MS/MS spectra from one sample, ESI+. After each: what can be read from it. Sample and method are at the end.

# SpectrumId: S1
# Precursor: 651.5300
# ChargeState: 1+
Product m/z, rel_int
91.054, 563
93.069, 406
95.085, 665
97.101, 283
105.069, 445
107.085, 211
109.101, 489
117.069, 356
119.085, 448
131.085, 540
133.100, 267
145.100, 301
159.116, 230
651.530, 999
C43H71O4+; most likely C43H72O5 as [M+H-H2O]+. No structure assigned. Likely class: Glycerolipids. Retention 2606 s.
Assigned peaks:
91.054 C7H7+
93.069 C7H9+
95.085 C7H11+
97.101 C7H13+
105.069 C8H9+
107.085 C8H11+
109.101 C8H13+
117.069 C9H9+
119.085 C9H11+
131.085 C10H11+
133.100 C10H13+
145.100 C11H13+
159.116 C12H15+
651.530 C43H71O4+ precursor

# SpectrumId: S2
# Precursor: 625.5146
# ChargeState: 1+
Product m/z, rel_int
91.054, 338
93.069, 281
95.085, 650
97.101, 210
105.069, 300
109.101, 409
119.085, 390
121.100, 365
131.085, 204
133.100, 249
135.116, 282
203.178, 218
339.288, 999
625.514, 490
C41H69O4+; most likely C41H70O5 as [M+H-H2O]+. No structure assigned. Likely class: Glycerolipids. Retention 2385 s.
Assigned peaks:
91.054 C7H7+
93.069 C7H9+
95.085 C7H11+
97.101 C7H13+
105.069 C8H9+
109.101 C8H13+
119.085 C9H11+
121.100 C9H13+
131.085 C10H11+
133.100 C10H13+
135.116 C10H15+
203.178 C15H23+
339.288 C21H39O3+
625.514 C41H69O4+ precursor

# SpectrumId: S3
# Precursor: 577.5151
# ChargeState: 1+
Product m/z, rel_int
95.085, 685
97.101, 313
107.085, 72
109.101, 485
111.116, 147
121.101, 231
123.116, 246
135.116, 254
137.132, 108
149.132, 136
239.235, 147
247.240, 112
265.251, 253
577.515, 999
Composition C37H69O4+; not identified further. Likely class: Glycerolipids. Retention 2525 s.
Assigned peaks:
95.085 C7H11+
97.101 C7H13+
107.085 C8H11+
109.101 C8H13+
111.116 C8H15+
121.101 C9H13+
123.116 C9H15+
135.116 C10H15+
137.132 C10H17+
149.132 C11H17+
239.235 C16H31O+
247.240 C18H31+
265.251 C18H33O+
577.515 C37H69O4+ precursor

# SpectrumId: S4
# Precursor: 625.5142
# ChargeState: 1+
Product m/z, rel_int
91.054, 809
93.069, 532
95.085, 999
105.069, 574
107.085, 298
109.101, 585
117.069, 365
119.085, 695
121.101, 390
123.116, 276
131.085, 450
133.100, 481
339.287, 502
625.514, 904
C41H69O4+; most likely C41H70O5 as [M+H-H2O]+. No structure assigned. Retention 2512 s.
Assigned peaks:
91.054 C7H7+
93.069 C7H9+
95.085 C7H11+
105.069 C8H9+
107.085 C8H11+
109.101 C8H13+
117.069 C9H9+
119.085 C9H11+
121.101 C9H13+
123.116 C9H15+
131.085 C10H11+
133.100 C10H13+
339.287 C21H39O3+
625.514 C41H69O4+ precursor

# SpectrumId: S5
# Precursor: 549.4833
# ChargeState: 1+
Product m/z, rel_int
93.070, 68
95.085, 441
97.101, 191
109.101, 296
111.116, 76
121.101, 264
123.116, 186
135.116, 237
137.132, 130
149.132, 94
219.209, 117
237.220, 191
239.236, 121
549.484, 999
C35H65O4+; most likely C35H66O5 as [M+H-H2O]+. No structure assigned. Retention 2267 s.
Assigned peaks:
93.070 C7H9+
95.085 C7H11+
97.101 C7H13+
109.101 C8H13+
111.116 C8H15+
121.101 C9H13+
123.116 C9H15+
135.116 C10H15+
137.132 C10H17+
149.132 C11H17+
219.209 C16H27+
237.220 C16H29O+
239.236 C16H31O+
549.484 C35H65O4+ precursor

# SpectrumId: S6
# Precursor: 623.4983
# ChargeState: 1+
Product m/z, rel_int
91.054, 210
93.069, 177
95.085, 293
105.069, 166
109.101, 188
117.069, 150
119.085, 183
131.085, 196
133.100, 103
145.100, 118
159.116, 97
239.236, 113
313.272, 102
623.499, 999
C41H67O4+; most likely C41H68O5 as [M+H-H2O]+. No structure assigned. Likely class: Glycerolipids. Retention 2307 s.
Assigned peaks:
91.054 C7H7+
93.069 C7H9+
95.085 C7H11+
105.069 C8H9+
109.101 C8H13+
117.069 C9H9+
119.085 C9H11+
131.085 C10H11+
133.100 C10H13+
145.100 C11H13+
159.116 C12H15+
239.236 C16H31O+
313.272 C19H37O3+
623.499 C41H67O4+ precursor

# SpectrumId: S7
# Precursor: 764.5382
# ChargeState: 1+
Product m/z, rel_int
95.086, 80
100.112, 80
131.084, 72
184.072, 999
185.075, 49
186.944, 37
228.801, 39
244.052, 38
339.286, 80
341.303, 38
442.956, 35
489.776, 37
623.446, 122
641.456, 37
C40H79NO10P+; most likely C40H78NO10P as [M+H]+. No structure assigned. Likely class: Glycerophospholipids. Retention 2112 s.
Assigned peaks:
95.086 C7H11+
100.112 C6H14N+
131.084 C10H11+
184.072 C5H15NO4P+
339.286 C21H39O3+

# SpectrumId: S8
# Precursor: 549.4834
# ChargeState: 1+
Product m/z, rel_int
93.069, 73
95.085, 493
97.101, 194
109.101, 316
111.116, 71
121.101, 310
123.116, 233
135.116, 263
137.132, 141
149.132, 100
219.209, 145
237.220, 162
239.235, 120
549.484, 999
Composition C35H65O4+; not identified further. Likely class: Glycerolipids. Retention 2331 s.
Assigned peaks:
93.069 C7H9+
95.085 C7H11+
97.101 C7H13+
109.101 C8H13+
111.116 C8H15+
121.101 C9H13+
123.116 C9H15+
135.116 C10H15+
137.132 C10H17+
149.132 C11H17+
219.209 C16H27+
237.220 C16H29O+
239.235 C16H31O+
549.484 C35H65O4+ precursor

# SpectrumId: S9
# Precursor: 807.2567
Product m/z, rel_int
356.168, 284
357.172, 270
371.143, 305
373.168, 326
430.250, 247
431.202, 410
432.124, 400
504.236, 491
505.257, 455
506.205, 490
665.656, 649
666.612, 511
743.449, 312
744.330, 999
Not annotated. Retention 2353 s.

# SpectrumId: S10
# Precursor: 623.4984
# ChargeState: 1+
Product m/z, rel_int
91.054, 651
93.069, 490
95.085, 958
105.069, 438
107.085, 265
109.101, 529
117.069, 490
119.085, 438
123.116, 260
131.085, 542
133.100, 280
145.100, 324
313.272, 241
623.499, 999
C41H67O4+; most likely C41H68O5 as [M+H-H2O]+. No structure assigned. Likely class: Glycerolipids. Retention 2114 s.
Assigned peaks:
91.054 C7H7+
93.069 C7H9+
95.085 C7H11+
105.069 C8H9+
107.085 C8H11+
109.101 C8H13+
117.069 C9H9+
119.085 C9H11+
123.116 C9H15+
131.085 C10H11+
133.100 C10H13+
145.100 C11H13+
313.272 C19H37O3+
623.499 C41H67O4+ precursor

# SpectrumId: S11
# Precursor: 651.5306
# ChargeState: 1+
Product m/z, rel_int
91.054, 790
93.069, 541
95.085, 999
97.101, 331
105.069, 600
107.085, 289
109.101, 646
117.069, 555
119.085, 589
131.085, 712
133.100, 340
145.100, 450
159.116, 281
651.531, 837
C43H71O4+; most likely C43H72O5 as [M+H-H2O]+. No structure assigned. Retention 2540 s.
Assigned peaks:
91.054 C7H7+
93.069 C7H9+
95.085 C7H11+
97.101 C7H13+
105.069 C8H9+
107.085 C8H11+
109.101 C8H13+
117.069 C9H9+
119.085 C9H11+
131.085 C10H11+
133.100 C10H13+
145.100 C11H13+
159.116 C12H15+
651.531 C43H71O4+ precursor

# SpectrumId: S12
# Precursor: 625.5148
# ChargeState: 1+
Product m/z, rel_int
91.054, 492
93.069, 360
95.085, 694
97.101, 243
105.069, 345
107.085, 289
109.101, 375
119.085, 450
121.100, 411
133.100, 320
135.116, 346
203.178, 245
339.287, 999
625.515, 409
C41H69O4+; most likely C41H70O5 as [M+H-H2O]+. No structure assigned. Likely class: Glycerolipids. Retention 2447 s.
Assigned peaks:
91.054 C7H7+
93.069 C7H9+
95.085 C7H11+
97.101 C7H13+
105.069 C8H9+
107.085 C8H11+
109.101 C8H13+
119.085 C9H11+
121.100 C9H13+
133.100 C10H13+
135.116 C10H15+
203.178 C15H23+
339.287 C21H39O3+
625.515 C41H69O4+ precursor

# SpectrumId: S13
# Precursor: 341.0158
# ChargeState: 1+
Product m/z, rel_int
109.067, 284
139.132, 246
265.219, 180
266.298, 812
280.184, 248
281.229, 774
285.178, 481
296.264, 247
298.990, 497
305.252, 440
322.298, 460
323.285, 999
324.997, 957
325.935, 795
No annotation. Retention 2175 s.

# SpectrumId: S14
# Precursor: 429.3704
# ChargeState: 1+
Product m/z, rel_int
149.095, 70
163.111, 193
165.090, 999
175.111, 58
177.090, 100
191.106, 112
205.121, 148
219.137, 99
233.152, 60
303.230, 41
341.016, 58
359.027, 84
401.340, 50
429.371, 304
Composition C29H49O2+; not identified further. Likely class: Prenol lipids. Retention 2386 s.
Assigned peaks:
149.095 C10H13O+
163.111 C11H15O+
165.090 C10H13O2+
175.111 C12H15O+
177.090 C11H13O2+
191.106 C12H15O2+
205.121 C13H17O2+
219.137 C14H19O2+
233.152 C15H21O2+ (loss of C14H28)
303.230 C20H31O2+ (loss of C9H18)
401.340 C27H45O2+ (loss of C2H4)
429.371 C29H49O2+ precursor

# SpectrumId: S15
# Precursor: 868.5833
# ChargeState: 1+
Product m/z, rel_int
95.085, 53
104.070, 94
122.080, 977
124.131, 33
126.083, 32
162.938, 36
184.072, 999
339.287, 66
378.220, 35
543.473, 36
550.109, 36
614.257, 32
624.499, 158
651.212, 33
Precursor ion composition C51H83NO8P+; no structure assigned. Retention 2333 s.
Assigned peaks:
95.085 C7H11+
104.070 C4H10NO2+
122.080 C4H12NO3+
184.072 C5H15NO4P+
339.287 C21H39O3+

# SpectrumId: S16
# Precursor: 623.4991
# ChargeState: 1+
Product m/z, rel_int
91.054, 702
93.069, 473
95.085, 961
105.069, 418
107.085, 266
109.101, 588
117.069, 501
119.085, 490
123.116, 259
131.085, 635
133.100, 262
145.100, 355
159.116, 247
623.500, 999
Composition C41H67O4+; not identified further. Likely class: Glycerolipids. Retention 2179 s.
Assigned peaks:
91.054 C7H7+
93.069 C7H9+
95.085 C7H11+
105.069 C8H9+
107.085 C8H11+
109.101 C8H13+
117.069 C9H9+
119.085 C9H11+
123.116 C9H15+
131.085 C10H11+
133.100 C10H13+
145.100 C11H13+
159.116 C12H15+
623.500 C41H67O4+ precursor

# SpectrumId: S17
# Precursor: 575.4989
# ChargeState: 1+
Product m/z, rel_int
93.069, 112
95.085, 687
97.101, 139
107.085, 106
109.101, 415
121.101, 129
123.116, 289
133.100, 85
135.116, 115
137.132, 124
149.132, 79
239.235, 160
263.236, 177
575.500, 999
Composition C37H67O4+; not identified further. Likely class: Glycerolipids. Retention 2335 s.
Assigned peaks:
93.069 C7H9+
95.085 C7H11+
97.101 C7H13+
107.085 C8H11+
109.101 C8H13+
121.101 C9H13+
123.116 C9H15+
133.100 C10H13+
135.116 C10H15+
137.132 C10H17+
149.132 C11H17+
239.235 C16H31O+
263.236 C18H31O+
575.500 C37H67O4+ precursor

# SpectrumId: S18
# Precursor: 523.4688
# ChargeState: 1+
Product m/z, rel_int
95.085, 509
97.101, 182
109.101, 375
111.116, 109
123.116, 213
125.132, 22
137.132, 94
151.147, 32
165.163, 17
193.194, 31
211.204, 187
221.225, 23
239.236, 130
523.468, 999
Composition C33H63O4+; not identified further. Likely class: Glycerolipids. Retention 2201 s.
Assigned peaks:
95.085 C7H11+
97.101 C7H13+
109.101 C8H13+
111.116 C8H15+
123.116 C9H15+
125.132 C9H17+
137.132 C10H17+
151.147 C11H19+
193.194 C14H25+
211.204 C14H27O+
221.225 C16H29+
239.236 C16H31O+
523.468 C33H63O4+ precursor

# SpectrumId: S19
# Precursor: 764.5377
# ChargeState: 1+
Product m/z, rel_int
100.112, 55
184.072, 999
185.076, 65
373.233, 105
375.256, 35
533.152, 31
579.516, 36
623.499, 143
[M+H]+ of PS 34:0, C40H78NO10P. Retention 2283 s.
Assigned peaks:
100.112 C6H14N+
184.072 C5H15NO4P+
373.233 C16H38O7P+
623.499 C34H72O7P+ (loss of C6H7NO3)

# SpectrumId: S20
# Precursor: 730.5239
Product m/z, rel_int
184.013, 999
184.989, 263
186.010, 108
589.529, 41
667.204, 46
No confident match or formula. Retention 2581 s.

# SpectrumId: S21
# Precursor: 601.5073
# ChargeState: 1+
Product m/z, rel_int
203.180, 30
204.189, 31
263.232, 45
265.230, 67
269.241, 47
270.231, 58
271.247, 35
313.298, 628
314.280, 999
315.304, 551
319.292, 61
Unassigned. Retention 2294 s.

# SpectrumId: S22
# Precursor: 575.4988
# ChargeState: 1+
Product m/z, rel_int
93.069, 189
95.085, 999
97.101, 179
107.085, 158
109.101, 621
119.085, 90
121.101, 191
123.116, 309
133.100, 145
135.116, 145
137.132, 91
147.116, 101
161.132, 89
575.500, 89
Composition C37H67O4+; not identified further. Retention 2464 s.
Assigned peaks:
93.069 C7H9+
95.085 C7H11+
97.101 C7H13+
107.085 C8H11+
109.101 C8H13+
119.085 C9H11+
121.101 C9H13+
123.116 C9H15+
133.100 C10H13+
135.116 C10H15+
137.132 C10H17+
147.116 C11H15+
161.132 C12H17+
575.500 C37H67O4+ precursor

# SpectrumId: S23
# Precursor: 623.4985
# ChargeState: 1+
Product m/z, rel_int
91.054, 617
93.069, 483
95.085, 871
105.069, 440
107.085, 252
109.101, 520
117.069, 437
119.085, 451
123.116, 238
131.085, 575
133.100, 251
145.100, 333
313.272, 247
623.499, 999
C41H67O4+; most likely C41H68O5 as [M+H-H2O]+. No structure assigned. Likely class: Glycerolipids. Retention 2242 s.
Assigned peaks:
91.054 C7H7+
93.069 C7H9+
95.085 C7H11+
105.069 C8H9+
107.085 C8H11+
109.101 C8H13+
117.069 C9H9+
119.085 C9H11+
123.116 C9H15+
131.085 C10H11+
133.100 C10H13+
145.100 C11H13+
313.272 C19H37O3+
623.499 C41H67O4+ precursor

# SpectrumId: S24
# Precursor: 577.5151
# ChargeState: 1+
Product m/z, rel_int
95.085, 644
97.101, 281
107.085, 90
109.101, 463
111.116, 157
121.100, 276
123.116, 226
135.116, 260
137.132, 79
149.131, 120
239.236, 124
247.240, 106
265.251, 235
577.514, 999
Composition C37H69O4+; not identified further. Likely class: Glycerolipids. Retention 2591 s.
Assigned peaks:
95.085 C7H11+
97.101 C7H13+
107.085 C8H11+
109.101 C8H13+
111.116 C8H15+
121.100 C9H13+
123.116 C9H15+
135.116 C10H15+
137.132 C10H17+
149.131 C11H17+
239.236 C16H31O+
247.240 C18H31+
265.251 C18H33O+
577.514 C37H69O4+ precursor

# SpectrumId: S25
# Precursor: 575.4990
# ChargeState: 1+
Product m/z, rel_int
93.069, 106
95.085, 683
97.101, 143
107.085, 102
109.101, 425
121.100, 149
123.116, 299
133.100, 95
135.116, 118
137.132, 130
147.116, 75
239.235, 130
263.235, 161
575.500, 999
Composition C37H67O4+; not identified further. Retention 2398 s.
Assigned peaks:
93.069 C7H9+
95.085 C7H11+
97.101 C7H13+
107.085 C8H11+
109.101 C8H13+
121.100 C9H13+
123.116 C9H15+
133.100 C10H13+
135.116 C10H15+
137.132 C10H17+
147.116 C11H15+
239.235 C16H31O+
263.235 C18H31O+
575.500 C37H67O4+ precursor

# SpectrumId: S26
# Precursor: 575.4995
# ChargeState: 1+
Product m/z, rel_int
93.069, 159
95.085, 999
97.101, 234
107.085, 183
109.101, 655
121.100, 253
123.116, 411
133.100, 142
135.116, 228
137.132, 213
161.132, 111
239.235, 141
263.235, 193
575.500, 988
Composition C37H67O4+; not identified further. Likely class: Glycerolipids. Retention 2215 s.
Assigned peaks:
93.069 C7H9+
95.085 C7H11+
97.101 C7H13+
107.085 C8H11+
109.101 C8H13+
121.100 C9H13+
123.116 C9H15+
133.100 C10H13+
135.116 C10H15+
137.132 C10H17+
161.132 C12H17+
239.235 C16H31O+
263.235 C18H31O+
575.500 C37H67O4+ precursor

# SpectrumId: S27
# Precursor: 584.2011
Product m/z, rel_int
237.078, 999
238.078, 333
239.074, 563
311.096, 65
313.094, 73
No annotation. Retention 2463 s.

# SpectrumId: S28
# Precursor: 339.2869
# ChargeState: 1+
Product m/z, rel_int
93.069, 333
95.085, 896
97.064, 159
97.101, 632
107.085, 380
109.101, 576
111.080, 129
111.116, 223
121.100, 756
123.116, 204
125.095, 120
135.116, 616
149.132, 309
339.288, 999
Composition C21H39O3+; not identified further. Retention 2421 s.
Assigned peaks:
93.069 C7H9+
95.085 C7H11+
97.064 C6H9O+
97.101 C7H13+
107.085 C8H11+
109.101 C8H13+
111.080 C7H11O+
111.116 C8H15+
121.100 C9H13+
123.116 C9H15+
125.095 C8H13O+
135.116 C10H15+
149.132 C11H17+ (loss of C10H22O3)
339.288 C21H39O3+ precursor

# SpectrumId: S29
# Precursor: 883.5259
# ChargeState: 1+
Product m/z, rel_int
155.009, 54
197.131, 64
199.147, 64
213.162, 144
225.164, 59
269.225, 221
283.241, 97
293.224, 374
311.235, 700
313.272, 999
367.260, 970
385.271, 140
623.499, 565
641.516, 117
[M+H]+ of PI 38:6, C47H79O13P. Retention 2167 s.
Assigned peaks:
155.009 C3H8O5P+
197.131 C15H17+
199.147 C15H19+
269.225 C20H29+
283.241 C21H31+
293.224 C22H29+
311.235 C22H31O+
313.272 C19H37O3+

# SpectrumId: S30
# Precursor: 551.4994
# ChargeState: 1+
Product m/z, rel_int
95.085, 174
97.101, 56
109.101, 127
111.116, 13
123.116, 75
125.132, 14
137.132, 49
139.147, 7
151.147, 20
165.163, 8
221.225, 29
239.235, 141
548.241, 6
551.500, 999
Composition C35H67O4+; not identified further. Likely class: Glycerolipids. Retention 2552 s.
Assigned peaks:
95.085 C7H11+
97.101 C7H13+
109.101 C8H13+
111.116 C8H15+
123.116 C9H15+
125.132 C9H17+
137.132 C10H17+
139.147 C10H19+
151.147 C11H19+
165.163 C12H21+
221.225 C16H29+
239.235 C16H31O+
551.500 C35H67O4+ precursor

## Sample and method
Sample origin: Mus musculus
Instrument: LTQ Orbitrap Velos Pro
Time: 7 days
Method: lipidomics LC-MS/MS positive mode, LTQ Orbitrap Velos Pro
Material: lung
Study: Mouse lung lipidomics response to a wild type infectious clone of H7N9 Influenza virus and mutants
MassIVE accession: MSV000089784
